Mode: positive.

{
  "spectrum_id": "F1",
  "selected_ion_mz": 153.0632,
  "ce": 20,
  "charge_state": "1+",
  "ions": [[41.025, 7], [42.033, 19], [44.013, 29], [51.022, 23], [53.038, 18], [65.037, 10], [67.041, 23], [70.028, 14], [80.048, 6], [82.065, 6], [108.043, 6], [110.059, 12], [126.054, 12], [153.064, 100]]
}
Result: Composition C7H9N2O2+; not identified further. Class: Pyridines and derivatives. Retention 4.7 min.

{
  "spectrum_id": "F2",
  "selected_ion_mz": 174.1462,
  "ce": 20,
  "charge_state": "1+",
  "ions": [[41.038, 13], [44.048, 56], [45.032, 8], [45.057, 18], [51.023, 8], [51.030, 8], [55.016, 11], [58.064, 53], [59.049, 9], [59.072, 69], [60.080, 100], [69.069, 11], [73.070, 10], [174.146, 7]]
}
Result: Composition C9H20NO2+; not identified further. Retention 4.6 min.

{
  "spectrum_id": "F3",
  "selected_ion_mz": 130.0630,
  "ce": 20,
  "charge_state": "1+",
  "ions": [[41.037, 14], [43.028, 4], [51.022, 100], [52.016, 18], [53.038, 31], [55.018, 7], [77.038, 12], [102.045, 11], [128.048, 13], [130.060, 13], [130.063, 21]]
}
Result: Composition C9H8N+; not identified further. Retention 4.4 min.
Possible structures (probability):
  0.20 Quinoline, c1ccc2ncccc2c1 as [M+H]+
  0.08 Quinolizinium, c1cc[n+]2ccccc2c1 as [M]+
  0.06 pentacyclo[5.1.0.02,4.03,5.06,8]octane-3-carbonitrile, N#CC12C3C4C5C4C5C1C32 as [M+H]+
  0.04 benzocaine, CCOC(=O)c1ccc(N)cc1 as [M+H-2H2O]+
  0.03 2-(3-tetracyclo[3.2.0.02,7.04,6]heptanylidene)acetonitrile, N#CC=C1C2C3C2C2C1C32 as [M+H]+
  0.59 not listed

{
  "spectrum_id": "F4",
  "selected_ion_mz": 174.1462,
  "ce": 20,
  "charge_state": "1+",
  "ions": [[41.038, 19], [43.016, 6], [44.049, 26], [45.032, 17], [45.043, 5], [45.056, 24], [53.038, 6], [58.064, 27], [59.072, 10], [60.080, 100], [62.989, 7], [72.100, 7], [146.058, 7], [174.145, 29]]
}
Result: Composition C9H20NO2+; not identified further. Retention 4.6 min.

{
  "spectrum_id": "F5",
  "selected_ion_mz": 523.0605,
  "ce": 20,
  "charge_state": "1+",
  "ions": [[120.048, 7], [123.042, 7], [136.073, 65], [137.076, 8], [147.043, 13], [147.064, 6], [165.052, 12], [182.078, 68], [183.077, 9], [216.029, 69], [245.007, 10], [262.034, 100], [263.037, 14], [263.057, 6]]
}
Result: Composition C18H23N2O12S2+; not identified further. Class: Carboxylic acids and derivatives. Retention 4.4 min.

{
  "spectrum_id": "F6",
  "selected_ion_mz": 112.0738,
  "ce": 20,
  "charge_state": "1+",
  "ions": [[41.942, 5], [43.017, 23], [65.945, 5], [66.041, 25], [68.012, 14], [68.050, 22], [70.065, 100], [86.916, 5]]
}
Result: Composition C6H10NO+; not identified further. Possibly formed in the source. Retention 4.7 min.

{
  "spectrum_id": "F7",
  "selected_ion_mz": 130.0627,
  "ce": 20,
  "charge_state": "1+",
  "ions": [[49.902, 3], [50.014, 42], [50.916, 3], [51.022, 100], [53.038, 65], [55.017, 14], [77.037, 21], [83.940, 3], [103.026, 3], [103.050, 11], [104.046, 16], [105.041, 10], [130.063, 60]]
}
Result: Composition C9H8N+; not identified further. Retention 4.4 min.

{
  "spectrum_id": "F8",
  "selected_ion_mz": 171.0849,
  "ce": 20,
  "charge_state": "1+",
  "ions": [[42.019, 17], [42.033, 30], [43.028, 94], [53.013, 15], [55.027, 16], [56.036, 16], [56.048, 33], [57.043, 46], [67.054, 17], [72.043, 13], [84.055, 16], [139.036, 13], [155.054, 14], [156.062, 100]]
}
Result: Composition C6H11N4O2+; not identified further. Class: Diazines. Retention 3.9 min.

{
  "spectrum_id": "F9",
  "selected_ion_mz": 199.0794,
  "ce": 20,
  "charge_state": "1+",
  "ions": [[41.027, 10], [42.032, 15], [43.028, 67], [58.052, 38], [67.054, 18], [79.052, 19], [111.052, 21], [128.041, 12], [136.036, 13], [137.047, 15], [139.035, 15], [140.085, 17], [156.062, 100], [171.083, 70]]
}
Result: C7H11N4O3+; most likely C7H10N4O3 as [M+H]+. No structure assigned. Retention 4.0 min.
Possible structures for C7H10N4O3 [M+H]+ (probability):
  0.10 N-(2-amino-4,6-dimethoxypyrimidin-5-yl)formamide, COc1nc(N)nc(OC)c1NC=O
  0.03 6-Amino-5-(N-methylformylamino)-1-methyluracil, CN(C=O)c1c(N)n(C)c(=O)[nH]c1=O
  0.87 not listed

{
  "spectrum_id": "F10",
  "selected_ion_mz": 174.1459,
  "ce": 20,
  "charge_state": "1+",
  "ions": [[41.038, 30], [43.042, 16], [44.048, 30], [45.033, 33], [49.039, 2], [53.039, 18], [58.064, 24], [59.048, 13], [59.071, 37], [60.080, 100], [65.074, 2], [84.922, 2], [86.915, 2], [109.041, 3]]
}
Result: Composition C9H20NO2+; not identified further. Retention 4.6 min.

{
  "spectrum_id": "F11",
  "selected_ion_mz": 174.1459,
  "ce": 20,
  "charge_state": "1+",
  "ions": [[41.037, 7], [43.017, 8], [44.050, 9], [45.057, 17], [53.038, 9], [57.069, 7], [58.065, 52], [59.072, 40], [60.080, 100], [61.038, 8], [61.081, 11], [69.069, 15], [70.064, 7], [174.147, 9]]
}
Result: Composition C9H20NO2+; not identified further. Class: Carboxylic acids and derivatives. Retention 4.6 min.
Possible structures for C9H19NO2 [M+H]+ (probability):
  0.25 [(1S)-1-carboxy-3-methylbutyl]-trimethylazanium, CC(C)CC(C(=O)[O-])[N+](C)(C)C
  0.03 1-carboxypentyl(trimethyl)azanium, CCCCC(C(=O)[O-])[N+](C)(C)C (in silico)
  0.72 not listed

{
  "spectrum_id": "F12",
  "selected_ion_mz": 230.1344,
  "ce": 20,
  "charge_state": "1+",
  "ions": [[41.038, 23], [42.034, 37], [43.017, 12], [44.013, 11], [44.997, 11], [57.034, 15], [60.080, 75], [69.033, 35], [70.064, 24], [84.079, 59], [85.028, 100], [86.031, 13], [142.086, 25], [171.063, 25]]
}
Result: Composition C11H20NO4+; not identified further. Retention 4.7 min.

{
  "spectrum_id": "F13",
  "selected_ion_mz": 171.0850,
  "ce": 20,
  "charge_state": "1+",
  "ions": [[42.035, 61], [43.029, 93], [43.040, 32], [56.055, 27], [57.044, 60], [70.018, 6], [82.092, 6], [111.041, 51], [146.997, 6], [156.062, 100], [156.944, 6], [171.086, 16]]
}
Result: Composition C6H11N4O2+; not identified further. Class: Diazines. Retention 4.1 min.

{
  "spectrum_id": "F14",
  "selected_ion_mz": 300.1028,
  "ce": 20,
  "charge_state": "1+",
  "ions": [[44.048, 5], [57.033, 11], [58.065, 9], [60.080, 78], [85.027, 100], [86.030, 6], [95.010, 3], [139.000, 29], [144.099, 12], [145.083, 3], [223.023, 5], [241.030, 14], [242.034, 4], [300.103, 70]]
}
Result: C13H18NO7+; most likely C13H17NO7 as [M+H]+. No structure assigned. Class: Furans. Retention 4.5 min.
Possible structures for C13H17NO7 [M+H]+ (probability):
  0.18 C[N+](C)(C)CC(CC(=O)[O-])OC(=O)c1ccc(C(=O)O)o1 (in silico)
  0.82 not listed

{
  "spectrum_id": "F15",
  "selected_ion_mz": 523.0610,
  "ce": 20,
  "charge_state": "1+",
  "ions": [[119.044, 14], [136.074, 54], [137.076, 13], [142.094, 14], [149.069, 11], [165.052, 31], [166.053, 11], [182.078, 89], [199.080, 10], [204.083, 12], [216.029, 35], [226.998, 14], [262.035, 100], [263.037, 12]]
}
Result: Composition C18H23N2O12S2+; not identified further. Class: Carboxylic acids and derivatives. Retention 4.1 min.

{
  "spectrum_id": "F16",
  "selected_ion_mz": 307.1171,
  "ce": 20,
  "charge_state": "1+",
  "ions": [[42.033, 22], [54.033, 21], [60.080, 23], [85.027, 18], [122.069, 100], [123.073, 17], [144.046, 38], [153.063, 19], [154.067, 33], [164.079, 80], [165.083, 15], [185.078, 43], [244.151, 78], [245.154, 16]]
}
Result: C14H19N4O2S+; most likely C14H19N4O2S as [M]+. No structure assigned. Class: Diazines. Retention 4.7 min.
Possible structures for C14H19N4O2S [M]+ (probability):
  0.13 CC(=O)Nc1nc(C)ncc1C[n+]1csc(CCO)c1C (in silico)
  0.08 CC(=O)OCCc1sc[n+](Cc2cnc(C)nc2N)c1C
  0.79 not listed

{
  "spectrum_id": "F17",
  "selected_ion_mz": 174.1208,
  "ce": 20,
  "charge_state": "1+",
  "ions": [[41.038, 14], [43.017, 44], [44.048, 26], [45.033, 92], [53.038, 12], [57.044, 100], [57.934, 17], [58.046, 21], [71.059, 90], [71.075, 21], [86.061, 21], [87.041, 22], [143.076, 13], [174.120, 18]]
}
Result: Composition C7H16N3O2+; not identified further. Retention 4.0 min.

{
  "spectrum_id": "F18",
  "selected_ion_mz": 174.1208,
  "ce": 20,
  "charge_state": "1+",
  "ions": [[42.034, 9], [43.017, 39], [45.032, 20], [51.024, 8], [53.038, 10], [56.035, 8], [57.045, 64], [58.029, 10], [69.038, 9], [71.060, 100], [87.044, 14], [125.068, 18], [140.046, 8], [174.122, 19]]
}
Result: Composition C7H16N3O2+; not identified further. Retention 4.1 min.

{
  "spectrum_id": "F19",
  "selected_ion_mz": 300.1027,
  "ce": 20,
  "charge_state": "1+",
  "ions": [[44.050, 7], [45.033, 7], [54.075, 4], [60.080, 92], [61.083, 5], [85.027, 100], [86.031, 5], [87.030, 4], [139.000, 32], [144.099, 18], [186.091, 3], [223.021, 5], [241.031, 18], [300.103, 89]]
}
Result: C13H18NO7+; most likely C13H17NO7 as [M+H]+. No structure assigned. Retention 4.5 min.

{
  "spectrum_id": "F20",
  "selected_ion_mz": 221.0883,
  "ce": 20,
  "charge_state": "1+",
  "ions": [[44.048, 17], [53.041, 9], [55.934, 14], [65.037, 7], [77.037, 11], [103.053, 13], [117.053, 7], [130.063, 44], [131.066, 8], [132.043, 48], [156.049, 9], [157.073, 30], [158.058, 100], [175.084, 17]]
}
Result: C11H13N2O3+; most likely C11H12N2O3 as [M+H]+. No structure assigned. Class: Indoles and derivatives. Retention 4.3 min.
Possible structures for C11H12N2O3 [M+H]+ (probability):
  0.39 Oxindolylalanine, NC(CC1C(=O)Nc2ccccc21)C(=O)O
  0.05 2-amino-3-(3-hydroxyindol-3-yl)propanoic acid, NC(CC1(O)C=Nc2ccccc21)C(=O)O
  0.04 2-(3-amino-2-oxo-3,4-dihydro-1H-quinolin-4-yl)acetic acid, NC1C(=O)Nc2ccccc2C1CC(=O)O
  0.03 NC1CC2(O)C(O)c3ccccc3N2C1=O (in silico)
  0.49 not listed

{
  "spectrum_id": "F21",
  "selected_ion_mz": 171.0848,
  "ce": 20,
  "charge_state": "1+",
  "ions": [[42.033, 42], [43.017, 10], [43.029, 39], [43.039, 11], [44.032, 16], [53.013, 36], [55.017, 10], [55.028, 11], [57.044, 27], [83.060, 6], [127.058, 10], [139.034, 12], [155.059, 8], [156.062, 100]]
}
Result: Composition C6H11N4O2+; not identified further. Class: Diazines. Retention 4.3 min.

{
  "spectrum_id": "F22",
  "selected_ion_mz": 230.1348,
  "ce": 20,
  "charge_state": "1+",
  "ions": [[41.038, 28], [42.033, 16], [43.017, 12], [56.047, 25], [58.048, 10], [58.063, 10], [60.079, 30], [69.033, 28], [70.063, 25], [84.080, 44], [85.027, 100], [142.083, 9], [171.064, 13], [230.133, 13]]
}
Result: Composition C11H20NO4+; not identified further. Retention 4.7 min.

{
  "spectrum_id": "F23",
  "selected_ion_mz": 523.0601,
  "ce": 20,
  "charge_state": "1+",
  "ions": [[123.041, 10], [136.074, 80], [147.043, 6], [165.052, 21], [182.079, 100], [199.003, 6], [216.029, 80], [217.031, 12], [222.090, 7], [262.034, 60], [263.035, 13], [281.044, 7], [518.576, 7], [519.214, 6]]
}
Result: Composition C18H23N2O12S2+; not identified further. Class: Carboxylic acids and derivatives. Retention 4.3 min.

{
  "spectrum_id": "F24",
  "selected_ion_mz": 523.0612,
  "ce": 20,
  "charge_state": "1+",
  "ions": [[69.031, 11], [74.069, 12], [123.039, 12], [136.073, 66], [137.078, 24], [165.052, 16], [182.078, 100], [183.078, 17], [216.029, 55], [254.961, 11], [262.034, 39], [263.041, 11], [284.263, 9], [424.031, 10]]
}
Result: Composition C18H23N2O12S2+; not identified further. Class: Carboxylic acids and derivatives. Retention 4.1 min.
Possible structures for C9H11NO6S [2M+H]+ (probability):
  0.30 tyrosine O-sulfate, NC(Cc1ccc(OS(=O)(=O)O)cc1)C(=O)O
  0.70 not listed

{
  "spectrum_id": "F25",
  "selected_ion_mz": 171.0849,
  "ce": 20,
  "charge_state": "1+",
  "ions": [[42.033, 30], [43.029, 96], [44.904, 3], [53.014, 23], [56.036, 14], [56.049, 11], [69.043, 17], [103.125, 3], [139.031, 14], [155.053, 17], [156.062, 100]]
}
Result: Composition C6H11N4O2+; not identified further. Class: Diazines. Retention 4.3 min.

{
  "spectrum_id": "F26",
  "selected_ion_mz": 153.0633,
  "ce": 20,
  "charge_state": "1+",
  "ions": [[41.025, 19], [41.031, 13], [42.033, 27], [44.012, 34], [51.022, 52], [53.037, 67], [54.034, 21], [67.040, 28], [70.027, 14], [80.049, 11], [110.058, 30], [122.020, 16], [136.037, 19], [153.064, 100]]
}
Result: Composition C7H9N2O2+; not identified further. Retention 4.7 min.

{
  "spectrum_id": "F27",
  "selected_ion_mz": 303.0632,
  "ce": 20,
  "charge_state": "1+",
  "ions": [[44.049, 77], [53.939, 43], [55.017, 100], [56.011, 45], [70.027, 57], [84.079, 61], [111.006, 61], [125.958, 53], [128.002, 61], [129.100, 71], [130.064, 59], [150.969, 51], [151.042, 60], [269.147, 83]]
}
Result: Composition C11H15N2O6S+; not identified further. Another ion of the same compound would help confirm this. Retention 4.0 min.

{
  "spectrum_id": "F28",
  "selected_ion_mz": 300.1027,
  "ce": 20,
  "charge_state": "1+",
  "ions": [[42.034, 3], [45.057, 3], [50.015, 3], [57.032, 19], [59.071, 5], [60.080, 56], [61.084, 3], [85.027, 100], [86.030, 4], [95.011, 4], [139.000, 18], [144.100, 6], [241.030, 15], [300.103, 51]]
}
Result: C13H18NO7+; most likely C13H17NO7 as [M+H]+. No structure assigned. Class: Furans. Retention 4.4 min.
Possible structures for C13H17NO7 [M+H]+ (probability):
  0.20 C[N+](C)(C)CC(CC(=O)[O-])OC(=O)c1ccc(C(=O)O)o1 (in silico)
  0.80 not listed

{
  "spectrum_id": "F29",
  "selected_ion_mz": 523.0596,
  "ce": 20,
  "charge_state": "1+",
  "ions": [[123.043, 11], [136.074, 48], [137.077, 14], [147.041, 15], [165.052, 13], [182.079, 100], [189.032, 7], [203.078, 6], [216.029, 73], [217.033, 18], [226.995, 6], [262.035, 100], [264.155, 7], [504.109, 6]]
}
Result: Composition C18H23N2O12S2+; not identified further. Class: Carboxylic acids and derivatives. Retention 4.3 min.

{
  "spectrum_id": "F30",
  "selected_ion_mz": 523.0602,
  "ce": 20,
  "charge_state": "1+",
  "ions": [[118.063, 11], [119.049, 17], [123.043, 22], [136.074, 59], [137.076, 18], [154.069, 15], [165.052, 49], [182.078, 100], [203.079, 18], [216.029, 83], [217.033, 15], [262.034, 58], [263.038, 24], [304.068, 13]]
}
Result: Composition C18H23N2O12S2+; not identified further. Class: Carboxylic acids and derivatives. Retention 4.1 min.

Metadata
Species: Homo sapiens
Acquired on: Bruker TIMS tof MS
Extract: untreated raw urine
Material: urine
Sample: sample source: Urine; factor: Metabolite peak Area; chromatography: Reversed phase; Bruker Intensity Solo 1.8 C18-2 (2.1 × 100 mm 1.8 μm 90 Å)
Project: Evaluation of FASP protocol for a mass spectrometry based multiomics analysis of urine sample
Repository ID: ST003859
